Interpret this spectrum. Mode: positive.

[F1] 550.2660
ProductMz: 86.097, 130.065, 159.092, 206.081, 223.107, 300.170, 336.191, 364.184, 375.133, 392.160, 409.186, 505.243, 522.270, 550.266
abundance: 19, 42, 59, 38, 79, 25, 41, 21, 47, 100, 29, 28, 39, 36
ion: C5H12N+, C9H8N+, C10H11N2+, C11H12NO3+, C11H15N2O3+, C17H22N3O2+, C17H26N3O4+, -, -, C22H22N3O4+, C22H25N4O4+, C28H33N4O5+, C28H36N5O5+, C29H36N5O6+ (precursor)
ID: Ion C29H36N5O6+, likely [M+H]+ of C29H35N5O6; structure open. Retention time: 286 s.

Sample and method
Organism: Anthurium andraeanum
MS platform: Orbitrap Fusion
Setting: botanical garden, adult live plants
Material: flower
Project: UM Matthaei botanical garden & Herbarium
